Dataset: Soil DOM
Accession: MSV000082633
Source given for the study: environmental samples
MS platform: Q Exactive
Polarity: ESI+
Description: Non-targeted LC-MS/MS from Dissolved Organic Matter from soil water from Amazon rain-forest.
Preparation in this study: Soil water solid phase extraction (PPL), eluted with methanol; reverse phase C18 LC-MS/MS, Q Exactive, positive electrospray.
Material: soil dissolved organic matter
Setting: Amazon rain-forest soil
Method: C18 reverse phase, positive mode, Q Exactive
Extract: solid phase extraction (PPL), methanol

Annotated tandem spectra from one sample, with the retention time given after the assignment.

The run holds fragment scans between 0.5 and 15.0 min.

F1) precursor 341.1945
207.101 999 C12H15O3+
235.096 418
267.121 294 C14H19O5+ loss of C4H10O
197.153 145 C12H21O2+
113.023 86 C5H5O3+
253.106 77 C13H17O5+ loss of C5H12O
145.049 71 C6H9O4+
85.028 45 C4H5O2+
141.091 37
179.106 33
115.038 25
127.075 18
99.043 12
167.070 12
What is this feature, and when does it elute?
Likely formula C18H28O6 ([M+H]+, ion C18H29O6+). Confidence 0.90. RT = 9.90 min

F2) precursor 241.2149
241.215 999 C15H29O2+ (precursor)
109.101 251 C8H13+
81.070 242 C6H9+
95.085 240 C7H11+
123.116 155 C9H15+
83.085 120 C6H11+
135.116 110
149.132 92
121.101 91 C9H13+
97.101 89 C7H13+
107.085 86 C8H11+
93.069 80 C7H9+
205.194 46 C15H25+ loss of 2 H2O
163.148 44 C12H19+ loss of C3H10O2
Identity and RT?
Likely formula C15H28O2 ([M+H]+, ion C15H29O2+). Confidence 0.89. RT = 10.26 min

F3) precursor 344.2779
295.225 999 C18H31O3+ loss of CH7NO
294.249 652
277.215 434 C18H29O2+ loss of CH9NO2
105.033 416 C7H5O+
164.079 314
276.238 295
95.085 292 C7H11+
163.075 275 C10H11O2+
81.070 220 C6H9+
121.100 200 C9H13+
109.101 180 C8H13+
106.036 108
135.116 100 C10H15+
96.088 91
Identity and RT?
Likely formula C19H34O4 ([M+NH4]+, ion C19H38NO4+). Confidence 0.91. RT = 10.48 min

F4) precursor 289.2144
271.204 999 C19H27O+ loss of H2O
227.179 360 C17H23+ loss of C2H6O2
85.065 338 C5H9O+
229.194 302 C17H25+ loss of C2H4O2
145.101 292 C11H13+
253.193 291 C19H25+ loss of 2 H2O
171.117 285 C13H15+
197.131 281
215.142 274 C15H19O+ loss of C4H10O
289.215 261 C19H29O2+ (precursor)
143.085 152 C11H11+
155.084 147 C12H11+
211.146 145 C16H19+ loss of C3H10O2
187.111 141 C13H15O+
What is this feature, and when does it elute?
The ion is C19H29O2+. Confidence 1.00. RT = 10.50 min

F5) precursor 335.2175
335.218 999 C18H32NaO4+ (precursor)
89.059 358
133.085 136
261.090 121
221.116 115
195.122 76
203.106 41
161.095 39 C11H13O+
75.044 38 C3H7O2+
85.101 34 C6H13+
268.101 22
130.159 20
121.047 16
What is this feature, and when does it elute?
Likely formula C18H32O4 ([M+Na]+, ion C18H32NaO4+). Another ion of the same compound would help confirm this. Confidence 0.93. RT = 10.33 min

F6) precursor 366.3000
331.262 999 C22H35O2+ loss of H2O + NH3
349.272 976 C22H37O3+ loss of NH3
348.288 525 C22H38NO2+ loss of H2O
95.049 514 C6H7O+
237.148 346 C14H21O3+
199.180 309
177.127 285 C12H17O+
81.070 267 C6H9+
121.100 256 C9H13+
184.132 219 C10H18NO2+
95.085 210 C7H11+
313.251 170 C22H33O+ loss of 2 H2O + NH3
159.116 151 C12H15+
93.070 149 C7H9+
What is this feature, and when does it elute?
The ion is C22H40NO3+. Confidence 1.00. RT = 10.41 min

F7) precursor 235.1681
235.168 999 C15H23O2+ (precursor)
179.106 196 C11H15O2+ loss of C4H8
117.054 108
123.044 7
Identity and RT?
Likely formula C15H22O2 ([M+H]+, ion C15H23O2+). Confidence 0.90. RT = 10.30 min.
Candidates for C15H22O2 [M+H]+, with the chance of each: 10% 7-butyl-2,2-dimethyl-3,4-dihydrochromen-6-ol, CCCCc1cc2c(cc1O)CCC(C)(C)O2; 5% butyl 4-tert-butylbenzoate, CCCCOC(=O)c1ccc(C(C)(C)C)cc1; 85% something else

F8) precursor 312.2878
81.070 999 C6H9+
97.101 927 C7H13+
95.085 790 C7H11+
83.085 407 C6H11+
111.116 372 C8H15+
141.126 306 C9H17O+
277.250 279
266.125 278
121.101 267 C9H13+
123.116 260 C9H15+
135.116 251 C10H15+
98.984 182
109.101 175 C8H13+
107.067 170
Identity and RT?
The ion is C19H38NO2+. Confidence 0.94. RT = 10.67 min

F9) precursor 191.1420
191.142 999 C13H19O+ (precursor)
149.096 394 C10H13O+ loss of C3H6
135.080 303 C9H11O+ loss of C4H8
163.111 54 C11H15O+ loss of C2H4
136.087 33
93.070 29 C7H9+ loss of C6H10O
107.084 27 C8H11+ loss of C5H8O
160.939 26
134.015 25
Identity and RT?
The ion is C13H19O+. Confidence 0.99. RT = 10.08 min

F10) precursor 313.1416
313.142 999 C19H21O4+ (precursor)
257.080 273 C15H13O4+ loss of C4H8
253.121 146 C17H17O2+ loss of C2H4O2
267.137 88 C18H19O2+ loss of CH2O2
295.131 48 C19H19O3+ loss of H2O
255.101 42 C16H15O3+ loss of C3H6O
173.059 39 C11H9O2+
281.209 32
271.096 22 C16H15O4+ loss of C3H6
253.214 21
271.130 19
95.085 18 C7H11+
229.084 15 C14H13O3+ loss of C5H8O
225.089 13 C15H13O2+ loss of C4H8O2
What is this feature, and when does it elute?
The ion is C19H21O4+. Confidence 1.00. RT = 10.32 min
